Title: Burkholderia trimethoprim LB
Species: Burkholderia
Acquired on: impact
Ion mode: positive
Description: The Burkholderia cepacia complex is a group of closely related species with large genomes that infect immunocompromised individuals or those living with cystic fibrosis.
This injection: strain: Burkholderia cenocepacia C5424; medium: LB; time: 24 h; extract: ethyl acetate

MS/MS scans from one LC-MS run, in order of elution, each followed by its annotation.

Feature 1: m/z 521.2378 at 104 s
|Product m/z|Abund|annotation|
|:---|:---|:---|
|261.123|10000|C14H17N2O3+|
|262.126|1283||
|136.075|1189|C8H10NO+|
|70.065|519|C4H8N+|
|155.081|421|C7H11N2O2+|
|107.048|397||
|233.128|259||
Composition C28H33N4O6+; not identified further. Class: Carboxylic acids and derivatives. Confidence 1.00.

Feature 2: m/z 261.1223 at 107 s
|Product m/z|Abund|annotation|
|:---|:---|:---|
|261.122|10000|C14H17N2O3+ (precursor)|
|107.048|4790|C7H7O+ hydroxybenzyl|
|136.075|3894|C8H10NO+ tyrosine immonium|
|70.064|1549|C4H8N+ pyrrolinium (proline/pyrrolidine immonium)|
|154.073|1450||
|155.080|1006|C7H11N2O2+ from *C1N=C(O)C2CCCN2C1=O|
|98.059|767|C5H8NO+|
|113.070|685|C5H9N2O+|
|119.048|507|C8H7O+|
|91.053|450|C7H7+ benzyl/tropylium|
|233.127|410|C13H17N2O2+ (loss of CO)|
|108.052|353||
|137.077|316||
|147.044|269|C9H7O2+|
|188.106|190|C12H14NO+ (loss of C2H3NO2)|
|153.064|144|C7H9N2O2+ from *C1N=C(O)C2CCCN2C1=O|
|96.044|129||
C14H16N2O3, seen as [M+H]+. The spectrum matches cyclo(tyrosyl-prolyl), O=C1C(Cc2ccc(O)cc2)N=C(O)C2CCCN12 (MSI level 2).

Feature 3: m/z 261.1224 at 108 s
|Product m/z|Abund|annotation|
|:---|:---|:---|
|261.122|10000|C14H17N2O3+ (precursor)|
|107.048|4739|C7H7O+ hydroxybenzyl|
|136.075|3672|C8H10NO+ tyrosine immonium|
|70.065|1714|C4H8N+ pyrrolinium (proline/pyrrolidine immonium)|
|154.073|1450||
|155.080|1035|C7H11N2O2+ from *C1N=C(O)C2CCCN2C1=O|
|113.070|735|C5H9N2O+|
|98.060|699|C5H8NO+|
|119.048|453|C8H7O+|
|233.127|450|C13H17N2O2+ (loss of CO)|
|91.054|392|C7H7+ benzyl/tropylium|
|137.077|375||
|108.052|330||
|147.043|256|C9H7O2+|
|153.065|157|C7H9N2O2+ from *C1N=C(O)C2CCCN2C1=O|
|96.044|156||
|188.107|149|C12H14NO+ (loss of C2H3NO2)|
|77.038|108||
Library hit: cyclo(tyrosyl-prolyl); C14H16N2O3; [M+H]+; O=C1C(Cc2ccc(O)cc2)N=C(O)C2CCCN12.

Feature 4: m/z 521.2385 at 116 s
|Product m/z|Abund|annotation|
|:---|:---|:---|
|261.122|10000|C14H17N2O3+|
|136.075|1475|C8H10NO+|
|262.126|1442||
|70.065|673|C4H8N+|
|155.081|466|C7H11N2O2+|
|107.049|384||
|233.128|280||
Composition C28H33N4O6+; not identified further. Class: Carboxylic acids and derivatives. Confidence 1.00.

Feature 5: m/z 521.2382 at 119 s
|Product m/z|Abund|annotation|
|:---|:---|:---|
|261.123|10000|C14H17N2O3+|
|136.075|1466|C8H10NO+|
|262.126|1343||
|70.065|651|C4H8N+|
|155.081|516|C7H11N2O2+|
|107.049|429|C7H7O+|
|233.128|287||
Composition C28H33N4O6+; not identified further. Class: Carboxylic acids and derivatives. Confidence 1.00.

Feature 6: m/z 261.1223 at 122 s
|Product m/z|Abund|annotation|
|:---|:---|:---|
|261.123|10000||
|107.049|5122|C7H7O+ hydroxybenzyl|
|136.075|4744|C8H10NO+ tyrosine immonium|
|70.065|1907|C4H8N+ pyrrolinium (proline/pyrrolidine immonium)|
|154.074|1670||
|98.060|1371|C5H8NO+|
|155.081|1248|C7H11N2O2+ from *C1N=C(O)C2CCCN2C1=O|
|113.071|921|C5H9N2O+|
|91.054|647|C7H7+ benzyl/tropylium|
|119.049|583|C8H7O+|
|137.077|480||
|233.128|435|C13H17N2O2+ (loss of CO)|
|108.052|372||
|147.044|276|C9H7O2+|
|259.116|190||
|188.107|183|C12H14NO+ (loss of C2H3NO2)|
|96.044|142||
|156.084|139||
[M+H]+, C14H16N2O3, O=C1C(Cc2ccc(O)cc2)N=C(O)C2CCCN12, cyclo(tyrosyl-prolyl) [level 2]. Class: Organic acids and derivatives > Carboxylic acids and derivatives.

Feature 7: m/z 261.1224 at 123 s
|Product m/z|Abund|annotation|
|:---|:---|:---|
|261.123|10000|C14H17N2O3+ (precursor)|
|107.049|5127|C7H7O+ hydroxybenzyl|
|136.075|4736|C8H10NO+ tyrosine immonium|
|154.073|1742||
|70.065|1696|C4H8N+ pyrrolinium (proline/pyrrolidine immonium)|
|98.060|1345|C5H8NO+|
|155.081|1103|C7H11N2O2+ from *C1N=C(O)C2CCCN2C1=O|
|113.070|859|C5H9N2O+|
|119.049|573|C8H7O+|
|91.054|478|C7H7+ benzyl/tropylium|
|233.128|478|C13H17N2O2+ (loss of CO)|
|137.078|422||
|147.043|368|C9H7O2+|
|259.114|345||
|108.052|333||
|153.065|187|C7H9N2O2+ from *C1N=C(O)C2CCCN2C1=O|
|188.105|182|C12H14NO+ (loss of C2H3NO2)|
|71.069|157||
Putatively cyclo(tyrosyl-prolyl) (C14H16N2O3, [M+H]+): O=C1C(Cc2ccc(O)cc2)N=C(O)C2CCCN12. Class: Organic acids and derivatives > Carboxylic acids and derivatives.

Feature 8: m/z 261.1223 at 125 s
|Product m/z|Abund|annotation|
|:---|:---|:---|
|261.123|10000|C14H17N2O3+ (precursor)|
|107.049|5063|C7H7O+ hydroxybenzyl|
|136.075|4788|C8H10NO+ tyrosine immonium|
|70.065|1670|C4H8N+ pyrrolinium (proline/pyrrolidine immonium)|
|154.073|1584||
|98.060|1517|C5H8NO+|
|155.080|961|C7H11N2O2+ from *C1N=C(O)C2CCCN2C1=O|
|113.071|861|C5H9N2O+|
|119.048|757|C8H7O+|
|91.054|701|C7H7+ benzyl/tropylium|
|259.114|503||
|233.128|482|C13H17N2O2+ (loss of CO)|
|147.043|323|C9H7O2+|
|108.053|322||
|153.064|218|C7H9N2O2+ from *C1N=C(O)C2CCCN2C1=O|
cyclo(tyrosyl-prolyl), C14H16N2O3, [M+H]+, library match (level 2). SMILES O=C1C(Cc2ccc(O)cc2)N=C(O)C2CCCN12. Compound class: Organic acids and derivatives > Carboxylic acids and derivatives.

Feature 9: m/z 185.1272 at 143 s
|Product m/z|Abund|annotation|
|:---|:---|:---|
|185.128|10000|C9H17N2O2+ (precursor)|
|86.096|7266|C5H12N+ (loss of C4H5NO2)|
|155.118|2957|C8H15N2O+ (loss of CH2O)|
|157.133|2007|C8H17N2O+ (loss of CO)|
|112.112|1783|C7H14N+ (loss of C2H3NO2)|
|140.107|1667|C8H14NO+ (loss of CH3NO)|
|183.111|1243||
|127.122|1025|C7H15N2+ (loss of C2H2O2)|
|114.091|938|C6H12NO+ (loss of C3H5NO)|
|183.092|800||
|87.099|635||
|113.034|545|C4H5N2O2+ (loss of C5H12)|
|72.044|454|C3H6NO+|
|112.062|414||
Ion C9H17N2O2+, likely [M+H]+ of C9H16N2O2; structure open. Class: Carboxylic acids and derivatives. Confidence 0.92.
Possible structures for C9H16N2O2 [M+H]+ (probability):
- 3-methyl-6-(2-methylpropyl)piperazine-2,5-dione, CC(C)CC1NC(=O)C(C)NC1=O: 26%
- 3-[(2S)-Butan-2-yl]-6-methylpiperazine-2,5-dione, CCC(C)C1NC(=O)C(C)NC1=O: 9%
- not listed: 65%

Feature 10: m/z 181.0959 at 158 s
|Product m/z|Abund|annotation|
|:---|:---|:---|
|181.097|10000|C9H13N2O2+ (precursor)|
|125.070|2837|C6H9N2O+ (loss of C3H4O)|
|155.117|2766||
|70.065|1318|C4H8N+|
|127.122|978||
|84.044|620|C4H6NO+ (loss of C5H7NO)|
|153.100|442|C8H13N2O+ (loss of CO)|
Composition C9H13N2O2+; not identified further. Confidence 0.99.

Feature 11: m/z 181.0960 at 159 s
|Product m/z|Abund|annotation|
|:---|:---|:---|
|181.097|10000|C9H13N2O2+ (precursor)|
|125.071|3601|C6H9N2O+ (loss of C3H4O)|
|155.117|2991||
|127.122|983||
|70.064|748|C4H8N+|
|84.044|419|C4H6NO+ (loss of C5H7NO)|
Composition C9H13N2O2+; not identified further. Confidence 0.99.

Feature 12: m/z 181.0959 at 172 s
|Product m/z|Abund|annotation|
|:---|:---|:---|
|181.096|10000|C9H13N2O2+ (precursor)|
|125.070|3118|C6H9N2O+ (loss of C3H4O)|
|155.117|1215||
|70.065|1055|C4H8N+|
|127.123|453||
|84.044|419|C4H6NO+ (loss of C5H7NO)|
|153.100|401|C8H13N2O+ (loss of CO)|
|98.060|228|C5H8NO+ (loss of C4H5NO)|
|126.072|204||
|97.075|166|C5H9N2+ (loss of C4H4O2)|
|99.054|150|C4H7N2O+ (loss of C5H6O)|
Composition C9H13N2O2+; not identified further. Possibly formed in the source. Confidence 0.99.

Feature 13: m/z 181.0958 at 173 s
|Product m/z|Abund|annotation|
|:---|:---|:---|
|181.096|10000|C9H13N2O2+ (precursor)|
|125.070|3066|C6H9N2O+ (loss of C3H4O)|
|70.064|891|C4H8N+|
|155.117|834||
|84.044|426|C4H6NO+ (loss of C5H7NO)|
|127.122|371||
|153.100|279|C8H13N2O+ (loss of CO)|
|126.074|264||
|98.059|242|C5H8NO+ (loss of C4H5NO)|
|99.055|165|C4H7N2O+ (loss of C5H6O)|
Composition C9H13N2O2+; not identified further. Confidence 0.99.

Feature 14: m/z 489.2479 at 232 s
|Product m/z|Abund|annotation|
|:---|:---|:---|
|245.128|10000|C14H17N2O2+|
|246.131|1487||
|120.080|1244|C8H10N+|
|70.064|694|C4H8N+|
|217.133|383||
|154.073|280||
|264.102|273||
Composition C28H33N4O4+; not identified further. Class: Carboxylic acids and derivatives. Confidence 1.00.

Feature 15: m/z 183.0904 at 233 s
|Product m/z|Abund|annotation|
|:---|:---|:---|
|183.091|10000|C12H11N2+ (precursor)|
|115.053|1959|C9H7+ (loss of C3H4N2)|
|168.067|530||
|142.064|393|C10H8N+ (loss of C2H3N)|
|151.046|392||
|91.054|345|C7H7+ (loss of C5H4N2)|
|160.051|342||
|116.056|304||
|142.040|267||
|70.065|228||
|169.056|222||
C12H10N2, seen as [M+H]+; assigned to Harman, Cc1nccc2c1[nH]c1ccccc12. Class: Harmala alkaloids. Confidence 0.92.
Possible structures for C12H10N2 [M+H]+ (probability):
- Harman, Cc1nccc2c1[nH]c1ccccc12: 92%
- not listed: 8%

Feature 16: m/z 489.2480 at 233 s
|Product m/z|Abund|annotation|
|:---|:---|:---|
|245.128|10000|C14H17N2O2+|
|120.080|1153|C8H10N+|
|246.132|1068||
|70.064|535|C4H8N+|
|217.133|399||
|154.073|315||
Composition C28H33N4O4+; not identified further. Class: Carboxylic acids and derivatives. Confidence 1.00.

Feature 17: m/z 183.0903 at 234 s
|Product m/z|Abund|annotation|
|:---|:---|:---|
|183.091|10000|C12H11N2+ (precursor)|
|115.054|1941|C9H7+ (loss of C3H4N2)|
|168.068|491||
|142.065|477|C10H8N+ (loss of C2H3N)|
|91.054|365|C7H7+ (loss of C5H4N2)|
|151.045|328||
|160.051|324||
|138.127|225||
|116.057|186||
C12H10N2, seen as [M+H]+; assigned to Harman, Cc1nccc2c1[nH]c1ccccc12. Class: Harmala alkaloids. Confidence 0.90.
Possible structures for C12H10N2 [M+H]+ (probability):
- Harman, Cc1nccc2c1[nH]c1ccccc12: 90%
- not listed: 10%

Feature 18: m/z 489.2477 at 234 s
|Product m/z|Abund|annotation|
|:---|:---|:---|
|245.128|10000|C14H17N2O2+|
|246.131|1337||
|120.080|1176|C8H10N+|
|70.065|616|C4H8N+|
|217.133|407|C13H17N2O+|
|154.073|350||
|264.102|212||
Composition C28H33N4O4+; not identified further. Class: Carboxylic acids and derivatives. Confidence 1.00.

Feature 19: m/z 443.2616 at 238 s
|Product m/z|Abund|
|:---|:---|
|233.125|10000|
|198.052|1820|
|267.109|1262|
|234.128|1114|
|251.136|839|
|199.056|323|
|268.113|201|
Composition C22H36N4NaO4+; not identified further. Confidence 0.97.

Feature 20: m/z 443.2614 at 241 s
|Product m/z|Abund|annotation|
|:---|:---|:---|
|233.125|10000||
|198.052|3672||
|267.109|2412||
|234.128|1039||
|251.135|944|C11H20N2NaO3+|
|268.113|481||
|199.055|428||
|183.111|201||
Composition C22H36N4NaO4+; not identified further. Confidence 0.97.

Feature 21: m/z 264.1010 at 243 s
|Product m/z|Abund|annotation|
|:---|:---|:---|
|264.101|10000|C17H14NO2+ (precursor)|
|91.054|1147|C7H7+|
|120.081|992||
|142.041|905||
Composition C17H14NO2+; not identified further. Confidence 0.95.

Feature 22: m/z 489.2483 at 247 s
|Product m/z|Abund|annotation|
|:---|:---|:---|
|245.128|10000|C14H17N2O2+|
|246.131|1506||
|120.080|1143|C8H10N+|
|70.065|589|C4H8N+|
|217.133|372||
|154.073|340||
Composition C28H33N4O4+; not identified further. Class: Carboxylic acids and derivatives. Confidence 1.00.

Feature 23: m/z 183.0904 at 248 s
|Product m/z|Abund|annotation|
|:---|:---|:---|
|183.091|10000|C12H11N2+ (precursor)|
|115.053|1870|C9H7+ (loss of C3H4N2)|
|142.064|597|C10H8N+ (loss of C2H3N)|
|168.068|435||
|116.056|251||
|91.054|243|C7H7+ (loss of C5H4N2)|
|160.051|205||
|142.041|147||
|169.057|126||
|167.060|111|C11H7N2+ (loss of CH4)|
|151.046|83||
|156.080|74||
|120.046|61||
Composition C12H11N2+; not identified further. Class: Harmala alkaloids. Confidence 1.00.

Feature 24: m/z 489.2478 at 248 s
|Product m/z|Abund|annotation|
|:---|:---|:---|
|245.128|10000|C14H17N2O2+|
|246.131|1451||
|120.080|1172|C8H10N+|
|70.065|573|C4H8N+|
|217.133|362||
|154.073|314||
Composition C28H33N4O4+; not identified further. Confidence 1.00.

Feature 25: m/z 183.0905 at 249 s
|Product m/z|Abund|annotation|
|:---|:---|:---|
|183.091|10000|C12H11N2+ (precursor)|
|115.054|2054|C9H7+ (loss of C3H4N2)|
|168.067|528||
|142.064|493|C10H8N+ (loss of C2H3N)|
|91.054|281|C7H7+ (loss of C5H4N2)|
|116.057|254||
|160.051|217||
|142.041|172||
|151.046|144||
|169.057|136||
|167.061|130|C11H7N2+ (loss of CH4)|
|181.075|79||
|156.079|79||
|143.069|68||
|129.050|66||
|70.065|61||
C12H10N2, seen as [M+H]+; assigned to Harman, Cc1nccc2c1[nH]c1ccccc12. Class: Harmala alkaloids. Confidence 0.90.
Possible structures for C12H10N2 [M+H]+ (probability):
- Harman, Cc1nccc2c1[nH]c1ccccc12: 90%
- not listed: 10%

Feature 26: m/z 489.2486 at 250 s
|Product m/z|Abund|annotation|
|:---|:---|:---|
|245.128|10000|C14H17N2O2+|
|246.131|1410||
|120.080|1202|C8H10N+|
|70.065|637|C4H8N+|
|217.133|340||
|154.073|309||
Composition C28H33N4O4+; not identified further. Class: Carboxylic acids and derivatives. Confidence 1.00.

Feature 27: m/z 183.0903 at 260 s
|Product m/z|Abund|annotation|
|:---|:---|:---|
|183.091|10000|C12H11N2+ (precursor)|
|115.054|2203|C9H7+ (loss of C3H4N2)|
|168.068|535||
|142.064|515|C10H8N+ (loss of C2H3N)|
|116.057|214||
|167.061|105|C11H7N2+ (loss of CH4)|
|156.080|97|C11H10N+ (loss of HCN)|
|129.069|81|C10H9+ (loss of C2H2N2)|
|169.070|71||
|140.049|66|C10H6N+ (loss of C2H5N)|
|143.068|61||
|141.057|59||
|181.076|57||
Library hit: Harman; C12H10N2; [M+H]+; c1cccc2[nH]c3c(C)nccc3c12.

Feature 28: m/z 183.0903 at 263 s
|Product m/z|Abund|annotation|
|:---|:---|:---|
|183.091|10000|C12H11N2+ (precursor)|
|115.054|1866|C9H7+ (loss of C3H4N2)|
|142.065|511|C10H8N+ (loss of C2H3N)|
|168.068|458||
|116.057|174||
|167.061|90|C11H7N2+ (loss of CH4)|
|156.080|67||
|169.071|64||
|181.076|62||
|160.051|56||
|151.046|55||
|143.069|54||
|141.056|53||
|129.069|52||
|91.054|51||
C12H10N2, seen as [M+H]+; assigned to Harman, Cc1nccc2c1[nH]c1ccccc12. Confidence 0.93.
Possible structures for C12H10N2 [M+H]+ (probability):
- Harman, Cc1nccc2c1[nH]c1ccccc12: 93%
- not listed: 7%

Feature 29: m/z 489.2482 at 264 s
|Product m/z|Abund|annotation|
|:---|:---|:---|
|245.128|10000|C14H17N2O2+|
|246.131|1509||
|120.080|1037|C8H10N+|
|70.065|514|C4H8N+|
|217.133|404|C13H17N2O+|
|154.074|333||
Composition C28H33N4O4+; not identified further. Class: Carboxylic acids and derivatives. Confidence 1.00.
